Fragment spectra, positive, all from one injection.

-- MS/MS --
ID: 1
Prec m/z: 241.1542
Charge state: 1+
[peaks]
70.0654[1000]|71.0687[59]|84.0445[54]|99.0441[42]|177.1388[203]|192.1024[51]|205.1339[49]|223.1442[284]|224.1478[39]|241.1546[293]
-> Tentative composition C12H21N2O3+. Class: Carboxylic acids and derivatives. Eluted at 117 s.

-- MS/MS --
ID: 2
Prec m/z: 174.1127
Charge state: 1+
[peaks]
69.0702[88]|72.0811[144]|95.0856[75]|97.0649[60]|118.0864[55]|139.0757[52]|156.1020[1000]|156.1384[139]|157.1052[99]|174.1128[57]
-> Assigned ions: 156.1020 C8H14NO2+, 118.0864 C5H12NO2+, 97.0649 C6H9O+, 95.0856 C7H11+, 72.0811 C4H10N+, 69.0702 C5H9+. C8H16NO3+; most likely C8H15NO3 as [M+H]+. No structure assigned. Eluted at 125 s.

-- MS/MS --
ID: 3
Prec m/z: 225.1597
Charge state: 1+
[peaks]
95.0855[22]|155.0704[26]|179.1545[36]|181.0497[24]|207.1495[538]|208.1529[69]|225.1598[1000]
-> The ion is C12H21N2O2+. Eluted at 142 s.

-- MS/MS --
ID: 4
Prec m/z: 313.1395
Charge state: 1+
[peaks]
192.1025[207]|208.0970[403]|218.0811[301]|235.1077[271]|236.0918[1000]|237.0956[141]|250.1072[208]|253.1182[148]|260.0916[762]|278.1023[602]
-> C14H21N2O6+; most likely C14H20N2O6 as [M+H]+. No structure assigned. Eluted at 111 s.

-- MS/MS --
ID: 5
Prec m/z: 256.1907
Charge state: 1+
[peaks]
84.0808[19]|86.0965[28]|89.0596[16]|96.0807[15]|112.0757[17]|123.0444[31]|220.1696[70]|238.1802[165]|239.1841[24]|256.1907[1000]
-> The ion is C14H26NO3+. Eluted at 130 s.

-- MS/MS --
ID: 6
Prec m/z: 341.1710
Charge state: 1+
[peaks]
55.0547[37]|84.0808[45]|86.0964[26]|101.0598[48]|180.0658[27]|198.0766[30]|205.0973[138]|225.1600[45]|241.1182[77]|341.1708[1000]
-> C16H25N2O6+; most likely C16H24N2O6 as [M+H]+. No structure assigned. Eluted at 133 s.

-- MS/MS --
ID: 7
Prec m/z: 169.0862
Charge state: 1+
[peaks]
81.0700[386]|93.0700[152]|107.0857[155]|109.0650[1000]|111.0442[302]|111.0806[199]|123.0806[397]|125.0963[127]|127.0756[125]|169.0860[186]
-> C9H13O3+; most likely C9H12O3 as [M+H]+. No structure assigned. Eluted at 141 s.
Candidates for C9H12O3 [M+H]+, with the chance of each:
- 0.13 3-methyl-2-(3-oxobutyl)-2H-furan-5-one, CC(=O)CCC1OC(=O)C=C1C
- 0.05 3,5-dimethyl-5-(2-oxopropyl)furan-2-one, CC(=O)CC1(C)C=C(C)C(=O)O1
- 0.04 CC(=O)CCC1=C(C)COC1=O (in silico)
- 0.78 none of these

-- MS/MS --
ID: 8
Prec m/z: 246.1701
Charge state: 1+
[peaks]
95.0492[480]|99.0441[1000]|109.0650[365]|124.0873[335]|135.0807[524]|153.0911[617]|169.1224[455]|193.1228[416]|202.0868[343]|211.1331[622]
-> C12H24NO4+; most likely C12H20O4 as [M+NH4]+. No structure assigned. Eluted at 135 s.
Candidates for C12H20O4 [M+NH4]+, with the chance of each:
- 0.11 CC(=O)CCC(=O)CCCCCCC(=O)O (in silico)
- 0.89 none of these

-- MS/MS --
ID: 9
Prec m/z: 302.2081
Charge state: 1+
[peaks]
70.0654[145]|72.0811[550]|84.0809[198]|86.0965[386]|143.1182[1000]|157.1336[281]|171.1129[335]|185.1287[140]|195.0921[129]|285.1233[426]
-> C14H28N3O4+; most likely C14H27N3O4 as [M+H]+. No structure assigned. Eluted at 130 s.
Candidates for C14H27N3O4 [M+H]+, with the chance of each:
- 0.17 Ala-Val-Ile, CCC(C)C(NC(=O)C(NC(=O)C(C)N)C(C)C)C(=O)O
- 0.12 Ala-Val-Leu, CC(C)CC(NC(=O)C(NC(=O)C(C)N)C(C)C)C(=O)O
- 0.71 none of these

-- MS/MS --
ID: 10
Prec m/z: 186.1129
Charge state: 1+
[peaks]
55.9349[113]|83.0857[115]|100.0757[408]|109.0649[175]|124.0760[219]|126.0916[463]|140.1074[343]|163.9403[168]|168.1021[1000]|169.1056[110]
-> C9H16NO3+; most likely C9H15NO3 as [M+H]+. No structure assigned. Eluted at 122 s.

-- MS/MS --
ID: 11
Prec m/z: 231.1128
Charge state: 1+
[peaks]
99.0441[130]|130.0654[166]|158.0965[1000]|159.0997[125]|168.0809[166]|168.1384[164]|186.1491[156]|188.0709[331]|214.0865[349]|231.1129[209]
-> Tentative: Tetrahydroharman-3-carboxylic acid (C13H14N2O2, [M+H]+), CC1NC(C(=O)O)Cc2c1[nH]c1ccccc21, or a close isomer. Compound class: Alkaloids and derivatives > Harmala alkaloids. Eluted at 138 s.

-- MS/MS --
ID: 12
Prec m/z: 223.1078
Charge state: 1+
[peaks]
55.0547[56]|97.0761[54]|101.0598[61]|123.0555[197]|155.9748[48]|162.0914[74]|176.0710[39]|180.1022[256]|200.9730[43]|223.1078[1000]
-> The ion is C11H15N2O3+. Eluted at 121 s.

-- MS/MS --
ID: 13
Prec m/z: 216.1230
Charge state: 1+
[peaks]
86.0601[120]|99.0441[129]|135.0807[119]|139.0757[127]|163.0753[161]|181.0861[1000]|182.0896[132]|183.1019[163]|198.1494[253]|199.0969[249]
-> The ion is C10H18NO4+. Eluted at 133 s.

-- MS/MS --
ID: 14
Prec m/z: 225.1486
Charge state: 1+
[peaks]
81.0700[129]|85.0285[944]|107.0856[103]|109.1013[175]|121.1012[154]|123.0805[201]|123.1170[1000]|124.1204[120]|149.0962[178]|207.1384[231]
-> The ion is C13H21O3+. Eluted at 137 s.

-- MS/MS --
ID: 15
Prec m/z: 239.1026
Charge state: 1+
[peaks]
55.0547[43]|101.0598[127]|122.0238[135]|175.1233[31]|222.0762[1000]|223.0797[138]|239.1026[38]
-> The ion is C11H15N2O4+. Eluted at 140 s.

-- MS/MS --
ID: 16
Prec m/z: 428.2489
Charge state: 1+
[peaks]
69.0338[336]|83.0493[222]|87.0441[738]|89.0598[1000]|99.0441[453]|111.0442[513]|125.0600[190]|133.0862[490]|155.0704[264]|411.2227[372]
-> The ion is C18H38NO10+. Eluted at 142 s.

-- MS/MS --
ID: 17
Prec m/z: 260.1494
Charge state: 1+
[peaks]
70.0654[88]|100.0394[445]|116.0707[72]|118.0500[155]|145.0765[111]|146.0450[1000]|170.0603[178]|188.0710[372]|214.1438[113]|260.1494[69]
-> C12H22NO5+; most likely C12H21NO5 as [M+H]+. No structure assigned. Class: Carboxylic acids and derivatives. Eluted at 124 s.

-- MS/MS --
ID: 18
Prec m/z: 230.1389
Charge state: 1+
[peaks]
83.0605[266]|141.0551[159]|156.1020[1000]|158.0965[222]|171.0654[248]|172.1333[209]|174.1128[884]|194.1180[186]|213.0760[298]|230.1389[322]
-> C11H20NO4+; most likely C11H19NO4 as [M+H]+. No structure assigned. Eluted at 132 s.

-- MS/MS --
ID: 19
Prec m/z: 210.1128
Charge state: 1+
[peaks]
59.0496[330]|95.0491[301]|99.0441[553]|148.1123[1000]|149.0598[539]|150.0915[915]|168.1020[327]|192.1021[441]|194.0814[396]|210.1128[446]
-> Peaks explained: 150.0915 C9H12NO+, 148.1123 C10H14N+, 99.0441 C5H7O2+. The ion is C11H16NO3+. Eluted at 129 s.

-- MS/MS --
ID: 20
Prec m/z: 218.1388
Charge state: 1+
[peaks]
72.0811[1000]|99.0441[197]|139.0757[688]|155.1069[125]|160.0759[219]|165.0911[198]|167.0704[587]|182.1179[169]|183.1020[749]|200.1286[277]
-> Fragments: 200.1286 C10H18NO3+, 183.1020 C10H15O3+, 182.1179 C10H16NO2+, 165.0911 C10H13O2+, 139.0757 C8H11O2+, 99.0441 C5H7O2+. The ion is C10H20NO4+. Eluted at 121 s.

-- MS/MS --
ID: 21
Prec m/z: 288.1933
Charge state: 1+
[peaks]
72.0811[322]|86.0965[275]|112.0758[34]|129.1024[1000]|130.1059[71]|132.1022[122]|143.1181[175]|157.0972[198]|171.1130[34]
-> Fragments: 157.0972 C7H13N2O2+, 143.1181 C7H15N2O+, 132.1022 C6H14NO2+, 129.1024 C6H13N2O+, 86.0965 C5H12N+, 72.0811 C4H10N+. C13H26N3O4+; most likely C13H25N3O4 as [M+H]+. No structure assigned. Class: Carboxylic acids and derivatives. Eluted at 129 s.
Candidates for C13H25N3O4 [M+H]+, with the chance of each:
- 0.32 Gly-Val-Leu, CC(C)CC(NC(=O)C(NC(=O)CN)C(C)C)C(=O)O
- 0.07 Gly-Val-Ile, CCC(C)C(NC(=O)C(NC(=O)CN)C(C)C)C(=O)O
- 0.61 none of these

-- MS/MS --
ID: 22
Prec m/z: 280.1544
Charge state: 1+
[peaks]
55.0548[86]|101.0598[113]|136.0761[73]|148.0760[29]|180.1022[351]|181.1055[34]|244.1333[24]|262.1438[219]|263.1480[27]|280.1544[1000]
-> Tentative composition C15H22NO4+. Eluted at 132 s.

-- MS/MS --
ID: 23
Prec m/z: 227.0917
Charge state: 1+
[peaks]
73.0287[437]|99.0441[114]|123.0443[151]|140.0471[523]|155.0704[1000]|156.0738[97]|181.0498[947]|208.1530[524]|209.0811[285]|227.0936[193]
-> C11H15O5+; most likely C11H14O5 as [M+H]+. No structure assigned. Class: Organooxygen compounds. Eluted at 141 s.
Candidates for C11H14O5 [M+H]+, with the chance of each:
- 0.44 COc1cc(C(=O)CCO)cc(OC)c1O
- 0.03 COc1cc(C(=O)CCO)cc(CO)c1O
- 0.53 none of these

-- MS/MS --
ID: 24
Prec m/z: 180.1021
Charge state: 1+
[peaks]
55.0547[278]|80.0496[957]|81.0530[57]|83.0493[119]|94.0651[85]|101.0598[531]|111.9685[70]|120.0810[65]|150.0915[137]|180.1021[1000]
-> The ion is C10H14NO2+. Eluted at 140 s.
Candidates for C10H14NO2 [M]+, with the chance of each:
- 0.17 carboxybutylpyridinium, O=C(O)CCCC[n+]1ccccc1
- 0.83 none of these

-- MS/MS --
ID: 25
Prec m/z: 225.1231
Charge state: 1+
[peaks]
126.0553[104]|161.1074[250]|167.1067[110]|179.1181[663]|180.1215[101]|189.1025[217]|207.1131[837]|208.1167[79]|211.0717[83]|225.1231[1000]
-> C11H17N2O3+; most likely C11H16N2O3 as [M+H]+. No structure assigned. Eluted at 130 s.

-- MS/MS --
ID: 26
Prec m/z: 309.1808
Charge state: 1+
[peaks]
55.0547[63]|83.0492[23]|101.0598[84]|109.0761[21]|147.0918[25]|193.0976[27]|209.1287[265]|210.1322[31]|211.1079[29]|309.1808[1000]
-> Main product ions: 211.1079 C10H15N2O3+, 209.1287 C11H17N2O2+, 193.0976 C10H13N2O2+, 147.0918 C9H11N2+, 101.0598 C5H9O2+, 55.0547 C4H7+. Tentative composition C16H25N2O4+. Eluted at 138 s.

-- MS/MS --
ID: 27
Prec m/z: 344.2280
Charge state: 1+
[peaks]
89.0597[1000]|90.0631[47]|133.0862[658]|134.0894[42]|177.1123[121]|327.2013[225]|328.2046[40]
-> heptaethylene glycol, OCCOCCOCCOCCOCCOCCOCCO; C14H30O8, [M+NH4]+. No standard was run. Class: Organooxygen compounds. Eluted at 133 s.
Candidates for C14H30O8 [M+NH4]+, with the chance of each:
- 0.96 heptaethylene glycol, OCCOCCOCCOCCOCCOCCOCCO
- 0.04 none of these

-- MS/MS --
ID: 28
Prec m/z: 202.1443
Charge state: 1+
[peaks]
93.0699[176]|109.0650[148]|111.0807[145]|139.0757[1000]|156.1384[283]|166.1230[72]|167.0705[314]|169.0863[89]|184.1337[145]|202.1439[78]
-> Fragment formulas: 156.1384 C9H18NO+, 139.0757 C8H11O2+, 93.0699 C7H9+. The ion is C10H20NO3+. Eluted at 120 s.

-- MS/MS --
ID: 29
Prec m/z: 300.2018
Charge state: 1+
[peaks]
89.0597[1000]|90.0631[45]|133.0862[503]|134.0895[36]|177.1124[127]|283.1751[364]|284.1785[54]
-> Hexaethylene glycol, OCCOCCOCCOCCOCCOCCO; C12H26O7, [M+NH4]+. No standard was run. Class: Organooxygen compounds. Eluted at 113 s.
Candidates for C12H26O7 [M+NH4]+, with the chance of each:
- 0.94 Hexaethylene glycol, OCCOCCOCCOCCOCCOCCO
- 0.06 none of these

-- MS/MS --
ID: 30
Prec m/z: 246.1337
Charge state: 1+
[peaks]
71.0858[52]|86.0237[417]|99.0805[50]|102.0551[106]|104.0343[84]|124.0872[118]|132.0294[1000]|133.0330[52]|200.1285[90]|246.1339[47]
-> C11H20NO5+; most likely C11H19NO5 as [M+H]+. No structure assigned. Class: Carboxylic acids and derivatives. Eluted at 118 s.
Candidates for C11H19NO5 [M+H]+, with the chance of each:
- 0.21 CCCCCC(=O)CC(NCC(=O)O)C(=O)O (in silico)
- 0.79 none of these

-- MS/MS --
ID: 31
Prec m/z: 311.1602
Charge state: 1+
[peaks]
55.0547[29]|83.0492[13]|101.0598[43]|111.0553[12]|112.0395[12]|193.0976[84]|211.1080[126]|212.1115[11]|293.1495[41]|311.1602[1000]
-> Tentative composition C15H23N2O5+. Eluted at 135 s.
Candidates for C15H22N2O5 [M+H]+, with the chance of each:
- 0.31 5-[[3-(4-carboxybutoxy)-2-pyridinyl]amino]pentanoic acid, O=C(O)CCCCNc1ncccc1OCCCCC(=O)O
- 0.03 O=C(O)CCCCN(CCCCC(=O)O)c1ncccc1O (in silico)
- 0.66 none of these

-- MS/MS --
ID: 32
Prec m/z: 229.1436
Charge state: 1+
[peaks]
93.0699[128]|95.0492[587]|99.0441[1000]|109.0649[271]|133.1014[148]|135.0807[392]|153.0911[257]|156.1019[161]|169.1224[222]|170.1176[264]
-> Peaks explained: 169.1224 C10H17O2+, 153.0911 C9H13O2+, 135.0807 C9H11O+, 109.0649 C7H9O+, 99.0441 C5H7O2+, 95.0492 C6H7O+. C12H21O4+; most likely C12H20O4 as [M+H]+. No structure assigned. Eluted at 134 s.

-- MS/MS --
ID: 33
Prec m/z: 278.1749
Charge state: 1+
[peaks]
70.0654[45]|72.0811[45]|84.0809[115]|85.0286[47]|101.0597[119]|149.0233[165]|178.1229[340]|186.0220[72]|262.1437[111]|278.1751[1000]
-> Peaks explained: 178.1229 C11H16NO+, 149.0233 C8H5O3+, 101.0597 C5H9O2+. The ion is C16H24NO3+. Eluted at 119 s.

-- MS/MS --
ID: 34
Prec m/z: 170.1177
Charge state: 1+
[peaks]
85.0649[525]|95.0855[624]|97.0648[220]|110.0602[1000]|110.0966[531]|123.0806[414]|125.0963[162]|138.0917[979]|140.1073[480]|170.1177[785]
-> The ion is C9H16NO2+. Eluted at 134 s.

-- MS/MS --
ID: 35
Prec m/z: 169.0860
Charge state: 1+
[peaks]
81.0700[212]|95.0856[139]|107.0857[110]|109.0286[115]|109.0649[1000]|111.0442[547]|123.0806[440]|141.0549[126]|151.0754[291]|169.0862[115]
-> C9H13O3+; most likely C9H12O3 as [M+H]+. No structure assigned. Eluted at 114 s.

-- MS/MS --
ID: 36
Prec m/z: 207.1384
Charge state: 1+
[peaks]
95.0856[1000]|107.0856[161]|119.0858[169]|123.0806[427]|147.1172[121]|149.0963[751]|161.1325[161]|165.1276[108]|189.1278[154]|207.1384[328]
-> The ion is C13H19O2+. Eluted at 141 s.

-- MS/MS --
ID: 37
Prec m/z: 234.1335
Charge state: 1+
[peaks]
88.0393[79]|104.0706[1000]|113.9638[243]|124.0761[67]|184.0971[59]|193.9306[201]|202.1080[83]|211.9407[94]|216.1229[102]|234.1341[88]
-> C10H20NO5+; most likely C10H19NO5 as [M+H]+. No structure assigned. Class: Carboxylic acids and derivatives. Eluted at 111 s.
Candidates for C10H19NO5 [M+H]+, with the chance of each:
- 0.49 Methyl pantothenate, COC(=O)CCNC(=O)C(O)C(C)(C)CO
- 0.51 none of these

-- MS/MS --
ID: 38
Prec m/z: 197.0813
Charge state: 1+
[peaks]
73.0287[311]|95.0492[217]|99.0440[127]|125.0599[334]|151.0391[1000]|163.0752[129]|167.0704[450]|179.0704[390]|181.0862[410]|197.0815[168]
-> C10H13O4+; most likely C10H12O4 as [M+H]+. No structure assigned. Eluted at 135 s.
Candidates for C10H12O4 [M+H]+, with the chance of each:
- 0.13 beta-Hydroxypropiovanillone, COc1cc(C(=O)CCO)ccc1O
- 0.04 COc1ccc(O)c(C(=O)CCO)c1 (in silico)
- 0.83 none of these
